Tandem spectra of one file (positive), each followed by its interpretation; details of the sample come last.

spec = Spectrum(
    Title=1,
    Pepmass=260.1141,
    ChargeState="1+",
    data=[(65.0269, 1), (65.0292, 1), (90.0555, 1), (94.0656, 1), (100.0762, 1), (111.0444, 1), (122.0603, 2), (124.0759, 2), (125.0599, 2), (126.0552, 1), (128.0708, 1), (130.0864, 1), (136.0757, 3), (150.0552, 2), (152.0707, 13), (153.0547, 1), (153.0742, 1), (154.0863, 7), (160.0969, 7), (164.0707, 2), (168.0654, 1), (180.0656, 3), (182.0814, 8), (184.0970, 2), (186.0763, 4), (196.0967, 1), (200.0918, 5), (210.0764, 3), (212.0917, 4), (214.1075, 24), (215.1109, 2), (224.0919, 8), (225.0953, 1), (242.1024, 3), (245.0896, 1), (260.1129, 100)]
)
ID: Main product ions: 224.0919 C11H14NO4+, 214.1075 C10H16NO4+, 182.0814 C9H12NO3+, 152.0707 C8H10NO2+. C11H18NO6+; most likely C11H17NO6 as [M+H]+. No structure assigned. Likely class: Carboxylic acids and derivatives. Eluted at 103 s.

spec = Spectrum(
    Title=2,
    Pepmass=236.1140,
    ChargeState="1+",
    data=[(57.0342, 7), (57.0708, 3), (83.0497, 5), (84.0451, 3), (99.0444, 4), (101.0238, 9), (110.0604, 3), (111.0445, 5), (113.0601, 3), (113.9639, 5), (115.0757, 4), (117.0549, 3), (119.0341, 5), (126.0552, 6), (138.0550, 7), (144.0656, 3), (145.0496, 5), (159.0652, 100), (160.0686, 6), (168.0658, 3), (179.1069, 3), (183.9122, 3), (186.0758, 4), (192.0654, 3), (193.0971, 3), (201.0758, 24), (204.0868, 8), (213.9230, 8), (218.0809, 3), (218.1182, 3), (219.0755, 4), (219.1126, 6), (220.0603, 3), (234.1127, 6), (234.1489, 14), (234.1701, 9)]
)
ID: Assigned ions: 204.0868 C8H14NO5+, 201.0758 C9H13O5+, 159.0652 C7H11O4+, 101.0238 C4H5O3+. Ion formula C9H18NO6+; adduct and structure open. Eluted at 104 s.
Possible structures for C9H14O6 [M+NH4]+ (probability): 30% triacetin, CC(=O)OCC(COC(C)=O)OC(C)=O; 70% something else

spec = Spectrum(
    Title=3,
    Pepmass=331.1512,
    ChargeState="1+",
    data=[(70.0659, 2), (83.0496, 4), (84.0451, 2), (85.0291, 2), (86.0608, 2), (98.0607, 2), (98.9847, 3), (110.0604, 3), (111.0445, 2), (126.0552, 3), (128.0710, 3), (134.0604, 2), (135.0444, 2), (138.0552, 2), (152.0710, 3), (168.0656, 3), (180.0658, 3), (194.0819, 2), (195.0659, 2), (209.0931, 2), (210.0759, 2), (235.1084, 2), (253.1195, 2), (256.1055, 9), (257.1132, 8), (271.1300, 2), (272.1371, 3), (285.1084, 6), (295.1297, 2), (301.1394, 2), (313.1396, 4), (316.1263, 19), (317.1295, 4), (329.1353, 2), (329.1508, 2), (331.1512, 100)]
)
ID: Assigned ions: 313.1396 C14H21N2O6+, 285.1084 C12H17N2O6+, 257.1132 C11H17N2O5+, 168.0656 C8H10NO3+, 128.0710 C6H10NO2+, 83.0496 C5H7O+. C14H23N2O7+; most likely C14H22N2O7 as [M+H]+. No structure assigned. Eluted at 104 s.

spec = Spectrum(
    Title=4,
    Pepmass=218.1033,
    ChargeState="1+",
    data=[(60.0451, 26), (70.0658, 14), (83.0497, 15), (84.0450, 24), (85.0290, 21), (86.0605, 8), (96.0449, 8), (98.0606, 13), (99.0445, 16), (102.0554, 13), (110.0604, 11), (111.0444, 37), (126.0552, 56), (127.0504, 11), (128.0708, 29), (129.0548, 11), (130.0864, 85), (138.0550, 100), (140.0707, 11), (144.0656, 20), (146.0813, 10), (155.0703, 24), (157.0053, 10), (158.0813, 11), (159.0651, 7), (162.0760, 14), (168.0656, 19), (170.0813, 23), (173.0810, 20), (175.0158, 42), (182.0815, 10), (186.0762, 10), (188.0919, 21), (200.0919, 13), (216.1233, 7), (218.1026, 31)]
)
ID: Peaks explained: 138.0550 C7H8NO2+, 130.0864 C6H12NO2+. Ion formula C9H16NO5+; adduct and structure open. May be an in-source fragment. Eluted at 105 s.

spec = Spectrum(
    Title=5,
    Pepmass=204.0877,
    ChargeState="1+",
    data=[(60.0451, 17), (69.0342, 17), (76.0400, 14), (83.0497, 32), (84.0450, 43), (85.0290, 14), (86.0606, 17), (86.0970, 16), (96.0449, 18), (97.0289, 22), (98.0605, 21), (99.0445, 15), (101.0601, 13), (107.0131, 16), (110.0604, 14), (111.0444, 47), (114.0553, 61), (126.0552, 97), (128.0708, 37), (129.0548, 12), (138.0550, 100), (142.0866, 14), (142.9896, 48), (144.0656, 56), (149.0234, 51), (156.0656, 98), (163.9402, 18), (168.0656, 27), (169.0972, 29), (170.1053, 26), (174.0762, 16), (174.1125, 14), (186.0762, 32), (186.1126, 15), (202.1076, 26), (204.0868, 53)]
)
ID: Main product ions: 156.0656 C7H10NO3+, 138.0550 C7H8NO2+. Ion formula C8H14NO5+; adduct and structure open. Eluted at 106 s.

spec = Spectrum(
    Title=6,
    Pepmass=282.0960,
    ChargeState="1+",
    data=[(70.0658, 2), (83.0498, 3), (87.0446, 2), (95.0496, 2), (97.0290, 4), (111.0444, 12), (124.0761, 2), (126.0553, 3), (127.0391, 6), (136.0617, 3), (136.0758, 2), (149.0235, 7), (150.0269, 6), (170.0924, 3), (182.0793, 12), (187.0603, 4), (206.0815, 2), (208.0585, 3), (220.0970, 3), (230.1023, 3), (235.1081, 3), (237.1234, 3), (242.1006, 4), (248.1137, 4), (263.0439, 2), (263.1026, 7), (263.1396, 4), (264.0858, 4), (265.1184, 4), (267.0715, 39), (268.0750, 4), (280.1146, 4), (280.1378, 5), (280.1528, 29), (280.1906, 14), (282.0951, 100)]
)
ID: C11H17NNaO6+; most likely C11H17NO6 as [M+Na]+. No structure assigned. Likely class: Carboxylic acids and derivatives. This ion alone may not settle the call. Eluted at 107 s.

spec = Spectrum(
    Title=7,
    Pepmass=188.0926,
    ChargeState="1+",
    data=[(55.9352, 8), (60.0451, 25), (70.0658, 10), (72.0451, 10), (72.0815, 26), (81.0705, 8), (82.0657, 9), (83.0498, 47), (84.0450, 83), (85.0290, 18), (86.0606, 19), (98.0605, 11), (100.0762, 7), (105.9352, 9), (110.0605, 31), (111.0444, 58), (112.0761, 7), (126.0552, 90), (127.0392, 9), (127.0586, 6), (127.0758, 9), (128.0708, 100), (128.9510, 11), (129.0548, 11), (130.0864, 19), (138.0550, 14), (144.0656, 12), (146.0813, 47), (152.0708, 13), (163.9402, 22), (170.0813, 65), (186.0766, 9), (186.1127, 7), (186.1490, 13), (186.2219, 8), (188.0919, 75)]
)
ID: Main product ions: 128.0708 C6H10NO2+, 126.0552 C6H8NO2+. Ion formula C8H14NO4+; adduct and structure open. May be an in-source fragment. Eluted at 108 s.

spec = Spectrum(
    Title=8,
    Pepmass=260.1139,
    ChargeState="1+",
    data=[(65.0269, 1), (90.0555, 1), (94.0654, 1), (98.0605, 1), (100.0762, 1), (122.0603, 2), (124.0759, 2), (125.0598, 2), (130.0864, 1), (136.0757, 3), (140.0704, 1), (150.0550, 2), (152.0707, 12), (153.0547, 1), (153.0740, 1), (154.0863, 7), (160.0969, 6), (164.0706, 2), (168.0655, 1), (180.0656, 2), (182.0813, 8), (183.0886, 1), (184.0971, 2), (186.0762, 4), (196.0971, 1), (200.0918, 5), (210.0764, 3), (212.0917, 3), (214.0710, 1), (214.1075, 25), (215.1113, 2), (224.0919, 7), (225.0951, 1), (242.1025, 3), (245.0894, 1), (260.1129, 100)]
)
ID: Fragments: 224.0919 C11H14NO4+, 214.1075 C10H16NO4+, 182.0813 C9H12NO3+, 160.0969 C7H14NO3+, 154.0863 C8H12NO2+, 152.0707 C8H10NO2+. C11H18NO6+; most likely C11H17NO6 as [M+H]+. No structure assigned. Likely class: Carboxylic acids and derivatives. Eluted at 109 s.

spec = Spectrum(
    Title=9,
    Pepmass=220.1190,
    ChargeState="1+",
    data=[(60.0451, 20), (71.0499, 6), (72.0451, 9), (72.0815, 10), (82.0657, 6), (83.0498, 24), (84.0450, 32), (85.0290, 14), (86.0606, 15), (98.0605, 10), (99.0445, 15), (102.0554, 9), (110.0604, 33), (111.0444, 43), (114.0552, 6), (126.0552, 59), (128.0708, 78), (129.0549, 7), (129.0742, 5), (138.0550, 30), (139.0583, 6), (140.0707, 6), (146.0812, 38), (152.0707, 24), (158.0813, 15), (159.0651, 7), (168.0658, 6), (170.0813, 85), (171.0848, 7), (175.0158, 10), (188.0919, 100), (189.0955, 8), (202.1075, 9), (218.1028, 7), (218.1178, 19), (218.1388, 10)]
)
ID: Peaks explained: 188.0919 C8H14NO4+, 170.0813 C8H12NO3+, 128.0708 C6H10NO2+, 126.0552 C6H8NO2+. C9H18NO5+; most likely C9H17NO5 as [M+H]+. No structure assigned. Likely class: Organooxygen compounds. Eluted at 109 s.

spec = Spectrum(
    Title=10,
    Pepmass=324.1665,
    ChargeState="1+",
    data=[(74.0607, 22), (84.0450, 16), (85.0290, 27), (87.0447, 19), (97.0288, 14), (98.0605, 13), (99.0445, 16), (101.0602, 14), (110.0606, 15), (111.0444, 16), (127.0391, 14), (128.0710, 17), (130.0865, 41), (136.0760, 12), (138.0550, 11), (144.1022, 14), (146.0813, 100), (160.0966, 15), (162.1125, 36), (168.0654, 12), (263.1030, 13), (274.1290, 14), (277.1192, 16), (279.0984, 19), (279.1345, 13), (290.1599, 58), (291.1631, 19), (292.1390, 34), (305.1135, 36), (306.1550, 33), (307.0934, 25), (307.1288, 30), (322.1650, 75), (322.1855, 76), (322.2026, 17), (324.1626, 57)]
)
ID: Fragments: 292.1390 C12H22NO7+, 162.1125 C7H16NO3+, 146.0813 C6H12NO3+, 130.0865 C6H12NO2+. C13H26NO8+; most likely C13H25NO8 as [M+H]+. No structure assigned. Likely class: Organooxygen compounds. Eluted at 110 s.

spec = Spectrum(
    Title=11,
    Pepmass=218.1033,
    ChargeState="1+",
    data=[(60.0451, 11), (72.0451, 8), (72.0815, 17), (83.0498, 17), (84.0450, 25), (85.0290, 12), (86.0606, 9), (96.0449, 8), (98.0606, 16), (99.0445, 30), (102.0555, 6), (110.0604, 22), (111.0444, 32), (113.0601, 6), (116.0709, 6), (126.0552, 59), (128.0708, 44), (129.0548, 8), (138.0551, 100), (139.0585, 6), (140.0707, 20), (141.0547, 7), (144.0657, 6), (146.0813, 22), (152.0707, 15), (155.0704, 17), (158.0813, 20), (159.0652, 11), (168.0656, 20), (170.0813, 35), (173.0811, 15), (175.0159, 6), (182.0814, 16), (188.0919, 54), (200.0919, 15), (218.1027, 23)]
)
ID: Fragment formulas: 188.0919 C8H14NO4+, 138.0551 C7H8NO2+, 126.0552 C6H8NO2+. Ion formula C9H16NO5+; adduct and structure open. May be an in-source fragment. Eluted at 110 s.

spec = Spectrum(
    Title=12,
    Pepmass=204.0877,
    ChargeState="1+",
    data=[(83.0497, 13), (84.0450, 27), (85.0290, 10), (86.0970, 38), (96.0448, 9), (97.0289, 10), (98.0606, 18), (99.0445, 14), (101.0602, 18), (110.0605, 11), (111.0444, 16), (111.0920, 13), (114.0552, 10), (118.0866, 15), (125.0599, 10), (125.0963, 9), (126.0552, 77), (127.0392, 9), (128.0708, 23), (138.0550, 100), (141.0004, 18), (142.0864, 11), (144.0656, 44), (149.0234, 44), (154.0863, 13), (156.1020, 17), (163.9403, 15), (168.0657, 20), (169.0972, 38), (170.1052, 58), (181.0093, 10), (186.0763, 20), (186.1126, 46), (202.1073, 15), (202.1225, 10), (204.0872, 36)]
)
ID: Fragments: 138.0550 C7H8NO2+, 126.0552 C6H8NO2+. Ion formula C8H14NO5+; adduct and structure open. Eluted at 112 s.
Possible structures (probability): 12% N-acetylglucosamine, CC(=O)NC1C(O)OC(CO)C(O)C1O as [M+H-H2O]+; 9% N-Acetyl-D-Mannosamine, CC(=O)NC(C=O)C(O)C(O)C(O)CO as [M+H-H2O]+; 6% CC1=NC2C(O1)OC(CO)C(O)C2O as [M+H]+; 73% something else

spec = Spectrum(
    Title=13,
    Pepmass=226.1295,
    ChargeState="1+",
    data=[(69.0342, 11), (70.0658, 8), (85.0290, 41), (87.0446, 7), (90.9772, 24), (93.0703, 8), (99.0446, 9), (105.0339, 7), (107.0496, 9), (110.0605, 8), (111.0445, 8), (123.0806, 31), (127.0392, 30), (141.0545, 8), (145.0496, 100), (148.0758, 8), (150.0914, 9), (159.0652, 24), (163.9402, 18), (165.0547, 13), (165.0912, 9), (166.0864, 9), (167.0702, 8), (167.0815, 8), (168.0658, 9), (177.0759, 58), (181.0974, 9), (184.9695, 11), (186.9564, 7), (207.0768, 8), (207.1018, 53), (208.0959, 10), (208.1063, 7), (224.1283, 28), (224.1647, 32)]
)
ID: Assigned ions: 177.0759 C7H13O5+, 145.0496 C6H9O4+, 85.0290 C4H5O2+. C8H20NO6+; most likely C8H16O6 as [M+NH4]+. No structure assigned. Likely class: Organooxygen compounds. Eluted at 112 s.

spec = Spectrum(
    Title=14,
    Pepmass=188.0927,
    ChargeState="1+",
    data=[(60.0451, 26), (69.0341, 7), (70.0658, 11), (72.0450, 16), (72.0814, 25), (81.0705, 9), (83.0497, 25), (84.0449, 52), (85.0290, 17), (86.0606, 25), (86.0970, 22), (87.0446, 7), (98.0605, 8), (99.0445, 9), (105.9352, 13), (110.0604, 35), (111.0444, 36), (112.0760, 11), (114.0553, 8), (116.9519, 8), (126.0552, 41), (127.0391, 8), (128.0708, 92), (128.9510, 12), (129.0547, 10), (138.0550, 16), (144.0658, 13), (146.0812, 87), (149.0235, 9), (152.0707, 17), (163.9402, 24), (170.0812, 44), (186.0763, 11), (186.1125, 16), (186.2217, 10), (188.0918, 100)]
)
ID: Assigned ions: 170.0812 C8H12NO3+, 146.0812 C6H12NO3+, 128.0708 C6H10NO2+, 126.0552 C6H8NO2+, 111.0444 C6H7O2+, 84.0449 C4H6NO+. Ion formula C8H14NO4+; adduct and structure open. Likely class: Organooxygen compounds. Eluted at 113 s.

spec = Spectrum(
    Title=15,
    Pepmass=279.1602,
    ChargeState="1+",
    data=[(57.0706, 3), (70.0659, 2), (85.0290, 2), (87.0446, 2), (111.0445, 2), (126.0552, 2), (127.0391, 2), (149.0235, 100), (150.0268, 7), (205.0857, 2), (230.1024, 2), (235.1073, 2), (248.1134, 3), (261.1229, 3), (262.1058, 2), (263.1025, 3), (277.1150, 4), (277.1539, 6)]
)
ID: C16H23O4+; most likely C16H22O4 as [M+H]+. No structure assigned. Likely class: Benzene and substituted derivatives. Eluted at 113 s.
Possible structures for C16H22O4 [M+H]+ (probability): 24% Dibutyl phthalate, CCCCOC(=O)c1ccccc1C(=O)OCCCC; 5% Diisobutyl phthalate, CC(C)COC(=O)c1ccccc1C(=O)OCC(C)C; 3% Butyl isobutyl phthalate, CCCCOC(=O)c1ccccc1C(=O)OCC(C)C; 68% something else

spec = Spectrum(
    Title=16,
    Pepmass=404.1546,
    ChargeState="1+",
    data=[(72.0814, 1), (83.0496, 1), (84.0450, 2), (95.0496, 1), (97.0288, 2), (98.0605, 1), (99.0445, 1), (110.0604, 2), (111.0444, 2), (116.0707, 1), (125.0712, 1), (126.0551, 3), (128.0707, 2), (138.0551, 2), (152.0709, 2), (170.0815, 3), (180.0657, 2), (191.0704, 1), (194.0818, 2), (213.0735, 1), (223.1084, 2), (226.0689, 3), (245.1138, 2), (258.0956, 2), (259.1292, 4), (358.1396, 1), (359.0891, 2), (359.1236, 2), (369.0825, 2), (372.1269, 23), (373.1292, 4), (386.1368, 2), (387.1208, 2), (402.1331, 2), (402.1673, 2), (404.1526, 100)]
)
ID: Fragments: 372.1269 C14H23NNaO9+, 170.0815 C8H12NO3+, 126.0551 C6H8NO2+. C15H27NNaO10+; most likely C15H27NO10 as [M+Na]+. No structure assigned. Likely class: Organooxygen compounds. Eluted at 114 s.

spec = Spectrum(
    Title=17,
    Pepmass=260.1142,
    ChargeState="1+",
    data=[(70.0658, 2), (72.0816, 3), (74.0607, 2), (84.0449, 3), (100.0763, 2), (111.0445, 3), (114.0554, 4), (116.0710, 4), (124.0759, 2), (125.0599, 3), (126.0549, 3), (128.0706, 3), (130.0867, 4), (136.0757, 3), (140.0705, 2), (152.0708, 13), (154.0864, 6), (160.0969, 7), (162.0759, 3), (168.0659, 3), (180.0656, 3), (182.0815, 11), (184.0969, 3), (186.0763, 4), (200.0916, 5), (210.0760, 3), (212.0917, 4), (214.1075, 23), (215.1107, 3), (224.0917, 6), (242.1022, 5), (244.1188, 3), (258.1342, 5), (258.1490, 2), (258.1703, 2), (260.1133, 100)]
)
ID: Main product ions: 224.0917 C11H14NO4+, 214.1075 C10H16NO4+, 182.0815 C9H12NO3+, 160.0969 C7H14NO3+, 154.0864 C8H12NO2+, 152.0708 C8H10NO2+. C11H18NO6+; most likely C11H17NO6 as [M+H]+. No structure assigned. Likely class: Carboxylic acids and derivatives. Eluted at 115 s.

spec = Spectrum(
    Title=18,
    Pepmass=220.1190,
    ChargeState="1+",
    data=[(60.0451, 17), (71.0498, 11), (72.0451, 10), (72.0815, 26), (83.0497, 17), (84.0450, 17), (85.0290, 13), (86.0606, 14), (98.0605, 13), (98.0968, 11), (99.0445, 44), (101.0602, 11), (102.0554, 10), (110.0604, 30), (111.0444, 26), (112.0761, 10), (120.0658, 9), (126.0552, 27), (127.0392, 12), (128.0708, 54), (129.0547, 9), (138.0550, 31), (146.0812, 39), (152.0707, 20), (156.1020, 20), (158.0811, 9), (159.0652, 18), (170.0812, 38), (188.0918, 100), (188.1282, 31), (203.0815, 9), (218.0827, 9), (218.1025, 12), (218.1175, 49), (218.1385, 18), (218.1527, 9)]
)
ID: Peaks explained: 188.0918 C8H14NO4+, 128.0708 C6H10NO2+. C9H18NO5+; most likely C9H17NO5 as [M+H]+. No structure assigned. Likely class: Organooxygen compounds. Eluted at 115 s.

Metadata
Listed for the study as a whole: Synechococcus, environmental samples
Acquired on: Q Exactive HF-X
Preparation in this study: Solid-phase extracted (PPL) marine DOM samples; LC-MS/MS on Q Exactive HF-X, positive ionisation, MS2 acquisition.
Method: positive mode, MS2, Q Exactive HF-X
Project: DOM Interlab-LCMS 2021 - lab 18
